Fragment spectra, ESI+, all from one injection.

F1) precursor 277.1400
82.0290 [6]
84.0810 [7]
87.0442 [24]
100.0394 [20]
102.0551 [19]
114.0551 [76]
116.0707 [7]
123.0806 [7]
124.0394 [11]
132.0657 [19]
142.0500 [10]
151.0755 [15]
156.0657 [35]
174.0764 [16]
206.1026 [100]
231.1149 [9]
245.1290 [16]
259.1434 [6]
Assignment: Ion formula C11H21N2O6+; adduct and structure open. Class: Carboxylic acids and derivatives. Retention time: 3.8 min.
Peak assignments: 82.0290: C4H4NO+; 84.0810: C5H10N+; 87.0442: C4H7O2+; 100.0394: C4H6NO2+; 102.0551: C4H8NO2+; 114.0551: C5H8NO2+; 116.0707: C5H10NO2+; 123.0806: C8H11O+; 124.0394: C6H6NO2+; 132.0657: C5H10NO3+; 142.0500: C6H8NO3+; 151.0755: C9H11O2+; 156.0657: C7H10NO3+; 174.0764: C7H12NO4+; 206.1026: C8H16NO5+

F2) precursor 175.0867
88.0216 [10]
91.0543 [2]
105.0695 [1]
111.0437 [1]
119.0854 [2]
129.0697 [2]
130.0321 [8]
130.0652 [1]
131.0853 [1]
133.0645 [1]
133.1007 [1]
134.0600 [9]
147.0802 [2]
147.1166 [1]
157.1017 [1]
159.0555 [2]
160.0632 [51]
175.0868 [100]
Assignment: Ion formula C10H11N2O+; adduct and structure open. Retention time: 4.4 min.
Peak assignments: 134.0600: C8H8NO+; 159.0555: C9H7N2O+; 160.0632: C9H8N2O+•; 175.0868: precursor

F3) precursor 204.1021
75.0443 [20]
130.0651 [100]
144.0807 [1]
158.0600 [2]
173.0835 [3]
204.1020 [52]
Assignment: Ion formula C12H14NO2+; adduct and structure open. Retention time: 4.4 min.
Peak assignments: 75.0443: C3H7O2+; 130.0651: C9H8N+; 204.1020: precursor

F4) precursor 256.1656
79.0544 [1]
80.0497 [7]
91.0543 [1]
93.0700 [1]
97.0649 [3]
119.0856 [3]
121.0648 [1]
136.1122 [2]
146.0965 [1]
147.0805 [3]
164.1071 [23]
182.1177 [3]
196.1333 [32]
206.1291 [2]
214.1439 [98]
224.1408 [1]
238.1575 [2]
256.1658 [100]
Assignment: Ion formula C12H22N3O3+; adduct and structure open. Retention time: 3.8 min.
Peak assignments: 80.0497: C5H6N+; 164.1071: C10H14NO+; 196.1333: C11H18NO2+; 214.1439: C11H20NO3+; 256.1658: precursor

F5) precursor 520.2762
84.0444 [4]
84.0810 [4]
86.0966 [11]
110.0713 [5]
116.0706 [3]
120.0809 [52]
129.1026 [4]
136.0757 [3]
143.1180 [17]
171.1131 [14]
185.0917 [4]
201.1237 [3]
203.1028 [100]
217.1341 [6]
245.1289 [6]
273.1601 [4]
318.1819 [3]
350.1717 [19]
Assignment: Ion C25H38N5O7+, likely [M+H]+ of C25H37N5O7; structure open. Retention time: 4.0 min.
Peak assignments: 84.0810: C5H10N+; 86.0966: C5H12N+; 110.0713: C5H8N3+; 120.0809: C8H10N+; 143.1180: C7H15N2O+; 171.1131: C8H15N2O2+; 203.1028: C8H15N2O4+; 217.1341: C13H17N2O+; 245.1289: C14H17N2O2+; 273.1601: C16H21N2O2+; 350.1717: C17H24N3O5+

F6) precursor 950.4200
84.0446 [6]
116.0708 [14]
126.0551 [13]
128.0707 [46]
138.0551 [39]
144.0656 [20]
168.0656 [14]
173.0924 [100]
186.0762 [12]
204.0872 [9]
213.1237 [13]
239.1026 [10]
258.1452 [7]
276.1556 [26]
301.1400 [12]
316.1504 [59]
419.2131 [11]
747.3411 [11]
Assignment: Ion C39H64N7O20+, likely [M+H]+ of C39H63N7O20; structure open. Class: Carboxylic acids and derivatives. Retention time: 3.5 min.
Peak assignments: 84.0446: C4H6NO+; 116.0708: C5H10NO2+; 126.0551: C6H8NO2+; 128.0707: C6H10NO2+; 138.0551: C7H8NO2+; 144.0656: C6H10NO3+; 168.0656: C8H10NO3+; 173.0924: C7H13N2O3+; 186.0762: C8H12NO4+; 213.1237: C10H17N2O3+; 239.1026: C11H15N2O4+; 258.1452: C11H20N3O4+; 276.1556: C11H22N3O5+; 316.1504: C13H22N3O6+; 747.3411: C31H51N6O15+

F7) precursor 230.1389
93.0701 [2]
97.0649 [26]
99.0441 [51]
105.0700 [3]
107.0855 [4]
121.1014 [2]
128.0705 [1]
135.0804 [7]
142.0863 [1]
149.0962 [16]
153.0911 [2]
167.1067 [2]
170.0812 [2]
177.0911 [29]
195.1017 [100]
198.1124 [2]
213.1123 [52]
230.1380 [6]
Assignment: Ion formula C11H20NO4+; adduct and structure open. Retention time: 4.1 min.
Peak assignments: 97.0649: C6H9O+; 99.0441: C5H7O2+; 107.0855: C8H11+; 135.0804: C9H11O+; 149.0962: C10H13O+; 177.0911: C11H13O2+; 195.1017: C11H15O3+; 213.1123: C11H17O4+; 230.1380: precursor

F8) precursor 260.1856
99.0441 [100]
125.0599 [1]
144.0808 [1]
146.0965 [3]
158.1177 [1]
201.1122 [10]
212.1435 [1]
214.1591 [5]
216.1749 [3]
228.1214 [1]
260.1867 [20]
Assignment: Ion formula C13H26NO4+; adduct and structure open. Retention time: 4.3 min.
Peak assignments: 99.0441: C5H7O2+; 201.1122: C10H17O4+; 260.1867: precursor
Structure candidates for C13H26NO4 [M]+, most likely first: 0.09 [4-carboxy-3-(3-methylbutanoyloxy)butyl]-trimethylazanium, CC(C)CC(=O)OC(CC[N+](C)(C)C)CC(=O)O; 0.05 (4-carboxy-3-pentanoyloxybutyl)-trimethylazanium, CCCCC(=O)OC(CC[N+](C)(C)C)CC(=O)O; 0.86 none of these

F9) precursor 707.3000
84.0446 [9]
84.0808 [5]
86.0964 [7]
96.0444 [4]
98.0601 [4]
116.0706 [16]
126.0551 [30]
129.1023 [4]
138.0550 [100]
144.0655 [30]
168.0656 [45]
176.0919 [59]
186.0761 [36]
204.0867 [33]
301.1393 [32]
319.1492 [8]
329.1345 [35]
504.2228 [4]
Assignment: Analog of (NAG)(anNAM)-Ae (CC(=O)NC1C(OC2C3COC(O3)C(NC(C)=O)C2OC(C)C(=O)NC(C)C(=O)NC(CCC(=O)O)C(=O)O)OC(CO)C(O)C1O); mass difference +28.0313, +C2H4. So [M+H]+ of C29H46N4O16. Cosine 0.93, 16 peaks. Retention time: 4.0 min.
Peak assignments: 84.0446: C4H6NO+; 96.0444: C5H6NO+; 98.0601: C5H8NO+; 116.0706: C5H10NO2+; 126.0551: C6H8NO2+; 138.0550: C7H8NO2+; 144.0655: C6H10NO3+; 168.0656: C8H10NO3+; 176.0919: C7H14NO4+; 186.0761: C8H12NO4+; 204.0867: C8H14NO5+; 301.1393: C13H21N2O6+; 329.1345: C14H21N2O7+

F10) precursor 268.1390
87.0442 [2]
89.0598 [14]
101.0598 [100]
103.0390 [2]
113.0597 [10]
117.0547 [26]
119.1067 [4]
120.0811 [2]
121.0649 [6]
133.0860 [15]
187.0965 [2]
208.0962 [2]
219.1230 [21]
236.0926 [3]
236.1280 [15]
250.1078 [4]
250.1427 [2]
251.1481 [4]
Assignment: Ion C10H22NO7+, likely [M+NH4]+ of C10H18O7; structure open. Retention time: 4.1 min.
Peak assignments: 89.0598: C4H9O2+; 101.0598: C5H9O2+; 113.0597: C6H9O2+; 117.0547: C5H9O3+; 119.1067: C6H15O2+; 121.0649: C8H9O+; 133.0860: C6H13O3+

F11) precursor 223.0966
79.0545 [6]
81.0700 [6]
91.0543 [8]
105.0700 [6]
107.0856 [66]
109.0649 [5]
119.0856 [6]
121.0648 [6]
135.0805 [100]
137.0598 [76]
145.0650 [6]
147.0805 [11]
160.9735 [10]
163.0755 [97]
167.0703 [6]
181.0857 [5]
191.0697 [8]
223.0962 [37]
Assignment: Ion formula C12H15O4+; adduct and structure open. Retention time: 4.0 min.
Peak assignments: 79.0545: C6H7+; 81.0700: C6H9+; 91.0543: C7H7+; 105.0700: C8H9+; 107.0856: C8H11+; 109.0649: C7H9O+; 119.0856: C9H11+; 121.0648: C8H9O+; 135.0805: C9H11O+; 137.0598: C8H9O2+; 145.0650: C10H9O+; 147.0805: C10H11O+; 163.0755: C10H11O2+; 167.0703: C9H11O3+; 181.0857: C10H13O3+; 191.0697: C11H11O3+; 223.0962: precursor

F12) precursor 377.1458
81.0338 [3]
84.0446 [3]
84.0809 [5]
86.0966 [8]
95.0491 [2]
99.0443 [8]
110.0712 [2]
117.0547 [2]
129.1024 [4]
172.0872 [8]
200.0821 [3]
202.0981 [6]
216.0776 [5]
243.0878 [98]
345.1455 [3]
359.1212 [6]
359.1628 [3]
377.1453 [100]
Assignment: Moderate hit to Riboflavin, n1(CC(O)C(O)C(O)CO)c2nc(=O)[nH]c(=O)c-2nc2cc(C)c(C)cc21; C17H20N4O6 as [M+H]+. The formula is firmer than the structure. Class: Organoheterocyclic compounds / Pteridines and derivatives. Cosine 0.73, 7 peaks. Retention time: 3.7 min.
Peak assignments: 81.0338: C5H5O+; 99.0443: C5H7O2+; 117.0547: C5H9O3+; 172.0872: C10H10N3+; 200.0821: C11H10N3O+; 216.0776: C11H10N3O2+; 243.0878: C12H11N4O2+; 377.1453: precursor

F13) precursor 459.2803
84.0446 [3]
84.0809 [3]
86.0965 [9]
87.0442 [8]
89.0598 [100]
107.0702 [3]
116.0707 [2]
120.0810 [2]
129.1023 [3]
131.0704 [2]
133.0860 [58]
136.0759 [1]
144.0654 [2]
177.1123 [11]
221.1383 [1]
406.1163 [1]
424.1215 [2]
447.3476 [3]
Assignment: Ion formula C20H43O11+; adduct and structure open. Class: Organooxygen compounds. Possibly formed in the source. Retention time: 4.1 min.
Peak assignments: 87.0442: C4H7O2+; 89.0598: C4H9O2+; 133.0860: C6H13O3+; 177.1123: C8H17O4+

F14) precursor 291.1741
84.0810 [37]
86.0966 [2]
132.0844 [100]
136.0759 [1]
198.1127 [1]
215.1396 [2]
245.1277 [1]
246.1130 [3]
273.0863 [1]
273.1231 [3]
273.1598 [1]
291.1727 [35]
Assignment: Ion C13H27N2O3S+, likely [M+H]+ of C13H26N2O3S; structure open. Class: Carboxylic acids and derivatives. Retention time: 3.5 min.
Peak assignments: 84.0810: C5H10N+; 132.0844: C6H14NS+; 291.1727: precursor

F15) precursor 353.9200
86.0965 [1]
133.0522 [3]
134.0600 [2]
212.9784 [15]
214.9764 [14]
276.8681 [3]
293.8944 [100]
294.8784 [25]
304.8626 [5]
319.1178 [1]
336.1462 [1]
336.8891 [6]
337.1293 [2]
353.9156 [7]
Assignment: Unknown. Retention time: 4.1 min.

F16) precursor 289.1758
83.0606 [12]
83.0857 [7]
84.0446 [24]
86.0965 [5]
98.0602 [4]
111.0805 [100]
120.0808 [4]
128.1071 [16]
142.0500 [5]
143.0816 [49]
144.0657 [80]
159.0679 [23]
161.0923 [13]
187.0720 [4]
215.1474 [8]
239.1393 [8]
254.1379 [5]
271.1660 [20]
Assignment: Ion C13H25N2O5+, likely [M+H]+ of C13H24N2O5; structure open. Class: Carboxylic acids and derivatives. Retention time: 3.9 min.
Peak assignments: 83.0606: C4H7N2+; 83.0857: C6H11+; 84.0446: C4H6NO+; 86.0965: C5H12N+; 98.0602: C5H8NO+; 111.0805: C7H11O+; 128.1071: C7H14NO+; 142.0500: C6H8NO3+; 143.0816: C6H11N2O2+; 144.0657: C6H10NO3+; 159.0679: C10H9NO+•; 161.0923: C6H13N2O3+; 239.1393: C12H19N2O3+; 254.1379: C13H20NO4+; 271.1660: C13H23N2O4+

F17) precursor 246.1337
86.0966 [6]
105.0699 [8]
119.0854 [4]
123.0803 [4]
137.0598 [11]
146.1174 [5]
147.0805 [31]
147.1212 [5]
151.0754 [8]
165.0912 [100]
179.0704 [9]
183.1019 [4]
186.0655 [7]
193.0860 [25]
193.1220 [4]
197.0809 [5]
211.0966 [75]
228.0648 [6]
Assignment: Ion C11H20NO5+, likely [M+NH4]+ of C11H16O5; structure open. Retention time: 4.2 min.
Peak assignments: 105.0699: C8H9+; 137.0598: C8H9O2+; 147.0805: C10H11O+; 151.0754: C9H11O2+; 165.0912: C10H13O2+; 179.0704: C10H11O3+; 193.0860: C11H13O3+; 197.0809: C10H13O4+; 211.0966: C11H15O4+

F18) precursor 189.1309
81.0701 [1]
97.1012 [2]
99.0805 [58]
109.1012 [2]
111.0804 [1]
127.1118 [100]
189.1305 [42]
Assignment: Ion C10H21OS+, likely [M]+ of C10H21OS; structure open. Retention time: 4.2 min.
Peak assignments: 99.0805: C6H11O+; 127.1118: C8H15O+; 189.1305: precursor
Structure candidates for C10H21OS [M]+, most likely first: 0.15 CCCCCC(=O)CC[S+](C)C (in silico); 0.85 none of these

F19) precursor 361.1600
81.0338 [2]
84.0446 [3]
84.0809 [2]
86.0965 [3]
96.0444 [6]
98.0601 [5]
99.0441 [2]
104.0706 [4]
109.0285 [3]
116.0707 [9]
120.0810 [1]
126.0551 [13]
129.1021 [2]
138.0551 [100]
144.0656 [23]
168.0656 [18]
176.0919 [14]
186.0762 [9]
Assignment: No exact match. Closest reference: (anNAM)-A, CC(=O)NC1C2OCC(O2)C(O)C1OC(C)C(=O)NC(C)C(=O)O ([M+H]+ 347.1449), shifted by +14.0157 (+CH2). Likely C15H24N2O8, observed as [M+H]+. The link is tentative. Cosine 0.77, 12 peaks. Retention time: 3.7 min.
Peak assignments: 84.0446: C4H6NO+; 84.0809: C5H10N+; 86.0965: C5H12N+; 98.0601: C5H8NO+; 104.0706: C4H10NO2+; 126.0551: C6H8NO2+; 129.1021: C6H13N2O+; 138.0551: C7H8NO2+; 144.0656: C6H10NO3+; 168.0656: C8H10NO3+; 176.0919: C7H14NO4+; 186.0762: C8H12NO4+

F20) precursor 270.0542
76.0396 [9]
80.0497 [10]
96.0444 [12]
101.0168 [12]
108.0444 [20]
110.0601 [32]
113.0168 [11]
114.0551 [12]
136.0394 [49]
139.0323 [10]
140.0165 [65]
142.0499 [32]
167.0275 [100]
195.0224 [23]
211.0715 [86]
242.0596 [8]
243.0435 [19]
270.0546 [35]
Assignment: Ion C10H12N3O4S+, likely [M+H]+ of C10H11N3O4S; structure open. Class: Carboxylic acids and derivatives. Retention time: 3.6 min.
Peak assignments: 76.0396: C2H6NO2+; 80.0497: C5H6N+; 96.0444: C5H6NO+; 101.0168: C3H5N2S+; 108.0444: C6H6NO+; 110.0601: C6H8NO+; 113.0168: C4H5N2S+; 114.0551: C5H8NO2+; 136.0394: C7H6NO2+; 139.0323: C6H7N2S+; 140.0165: C6H6NOS+; 142.0499: C6H8NO3+; 167.0275: C7H7N2OS+; 195.0224: C8H7N2O2S+; 211.0715: C9H11N2O4+; 242.0596: C9H12N3O3S+; 243.0435: C9H11N2O4S+; 270.0546: precursor

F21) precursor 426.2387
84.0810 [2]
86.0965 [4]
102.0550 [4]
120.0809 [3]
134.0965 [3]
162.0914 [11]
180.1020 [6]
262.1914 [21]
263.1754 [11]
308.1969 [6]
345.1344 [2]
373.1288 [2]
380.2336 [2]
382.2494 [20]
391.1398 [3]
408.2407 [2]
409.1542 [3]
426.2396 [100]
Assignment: Formula C24H31N3O4 ([M+H]+), rings plus double bonds: 11. No structure assigned. Retention time: 4.1 min.
Peak assignments: 84.0810: C5H10N+; 86.0965: C5H12N+; 102.0550: C4H8NO2+; 120.0809: C8H10N+; 134.0965: C9H12N+; 162.0914: C10H12NO+; 180.1020: C10H14NO2+; 262.1914: C15H24N3O+; 263.1754: C15H23N2O2+; 308.1969: C16H26N3O3+; 380.2336: C23H30N3O2+; 382.2494: C23H32N3O2+; 426.2396: precursor

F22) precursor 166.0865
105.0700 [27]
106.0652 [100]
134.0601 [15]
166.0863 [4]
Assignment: Ion C9H12NO2+, likely [M+H]+ of C9H11NO2; structure open. Retention time: 3.3 min.
Peak assignments: 105.0700: C8H9+; 106.0652: C7H8N+; 134.0601: C8H8NO+; 166.0863: precursor

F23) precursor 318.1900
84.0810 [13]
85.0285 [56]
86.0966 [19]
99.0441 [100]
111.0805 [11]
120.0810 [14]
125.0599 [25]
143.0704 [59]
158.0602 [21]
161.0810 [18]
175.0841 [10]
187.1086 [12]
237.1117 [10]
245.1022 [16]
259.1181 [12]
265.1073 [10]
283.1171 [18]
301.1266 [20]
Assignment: [M+H]+ of CAR 8:1;O2, C15H27NO6 (rule-based lipid annotation). Retention time: 3.9 min.
Peak assignments: 84.0810: C5H10N+; 85.0285: C4H5O2+; 86.0966: C5H12N+; 99.0441: C5H7O2+; 111.0805: C7H11O+; 120.0810: C8H10N+; 125.0599: C7H9O2+; 143.0704: C7H11O3+; 158.0602: C10H8NO+; 161.0810: C7H13O4+; 237.1117: C13H17O4+; 245.1022: C11H17O6+; 259.1181: C12H19O6+

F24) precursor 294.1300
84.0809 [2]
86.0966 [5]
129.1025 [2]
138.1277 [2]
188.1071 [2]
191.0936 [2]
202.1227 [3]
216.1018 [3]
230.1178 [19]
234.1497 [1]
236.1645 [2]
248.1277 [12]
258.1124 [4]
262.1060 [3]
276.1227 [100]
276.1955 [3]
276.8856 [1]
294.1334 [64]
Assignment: No confident match or formula. Retention time: 3.5 min.

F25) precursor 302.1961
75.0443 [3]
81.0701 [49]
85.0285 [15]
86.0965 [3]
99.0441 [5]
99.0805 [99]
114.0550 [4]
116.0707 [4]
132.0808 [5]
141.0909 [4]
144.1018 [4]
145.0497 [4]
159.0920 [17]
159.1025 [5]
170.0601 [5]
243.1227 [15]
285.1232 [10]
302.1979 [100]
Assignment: Ion formula C15H28NO5+; adduct and structure open. Retention time: 3.9 min.
Peak assignments: 81.0701: C6H9+; 85.0285: C4H5O2+; 99.0441: C5H7O2+; 99.0805: C6H11O+; 116.0707: C5H10NO2+; 132.0808: C9H10N+; 141.0909: C8H13O2+; 144.1018: C7H14NO2+; 145.0497: C6H9O4+; 159.1025: C8H15O3+; 243.1227: C12H19O5+; 302.1979: precursor

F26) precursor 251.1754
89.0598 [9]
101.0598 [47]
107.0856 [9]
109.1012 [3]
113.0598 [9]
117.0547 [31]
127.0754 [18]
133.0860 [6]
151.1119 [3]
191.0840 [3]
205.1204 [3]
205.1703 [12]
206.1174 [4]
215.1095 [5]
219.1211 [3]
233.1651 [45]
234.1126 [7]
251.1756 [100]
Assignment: Ion C14H23N2O2+, likely [M+H]+ of C14H22N2O2; structure open. Retention time: 4.0 min.
Peak assignments: 101.0598: C5H9O2+; 107.0856: C8H11+; 109.1012: C8H13+; 113.0598: C6H9O2+; 127.0754: C7H11O2+; 151.1119: C10H15O+; 205.1703: C13H21N2+; 206.1174: C12H16NO2+; 233.1651: C14H21N2O+; 251.1756: precursor

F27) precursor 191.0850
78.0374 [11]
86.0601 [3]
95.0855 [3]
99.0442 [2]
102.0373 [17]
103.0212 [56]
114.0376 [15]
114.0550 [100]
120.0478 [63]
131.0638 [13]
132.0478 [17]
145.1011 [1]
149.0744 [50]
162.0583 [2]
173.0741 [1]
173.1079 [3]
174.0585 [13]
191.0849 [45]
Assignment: Ion formula C7H15N2O2S+; adduct and structure open. Retention time: 3.7 min.
Peak assignments: 78.0374: C2H8NS+; 102.0373: C4H8NS+; 103.0212: C4H7OS+; 114.0376: C5H8NS+; 114.0550: C5H8NO2+; 120.0478: C4H10NOS+; 131.0638: C5H11N2S+; 132.0478: C5H10NOS+; 149.0744: C5H13N2OS+; 174.0585: C7H12NO2S+; 191.0849: precursor

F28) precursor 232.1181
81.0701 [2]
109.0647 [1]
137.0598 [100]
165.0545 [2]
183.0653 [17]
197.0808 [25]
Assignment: Ion C10H18NO5+, likely [M+NH4]+ of C10H14O5; structure open. Retention time: 4.3 min.
Peak assignments: 137.0598: C8H9O2+; 183.0653: C9H11O4+; 197.0808: C10H13O4+

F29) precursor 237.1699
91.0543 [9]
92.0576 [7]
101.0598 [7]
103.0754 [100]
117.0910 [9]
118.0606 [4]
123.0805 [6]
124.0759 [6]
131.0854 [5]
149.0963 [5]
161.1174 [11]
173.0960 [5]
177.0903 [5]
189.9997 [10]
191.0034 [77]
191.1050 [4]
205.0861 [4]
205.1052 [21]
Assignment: Ion C11H25O5+, likely [M+H]+ of C11H24O5; structure open. Class: Organooxygen compounds. Retention time: 3.9 min.
Peak assignments: 91.0543: C7H7+; 101.0598: C5H9O2+; 103.0754: C5H11O2+; 117.0910: C6H13O2+; 123.0805: C8H11O+; 149.0963: C10H13O+; 161.1174: C8H17O3+

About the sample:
Source given for the study: environmental samples
MS platform: Q Exactive
This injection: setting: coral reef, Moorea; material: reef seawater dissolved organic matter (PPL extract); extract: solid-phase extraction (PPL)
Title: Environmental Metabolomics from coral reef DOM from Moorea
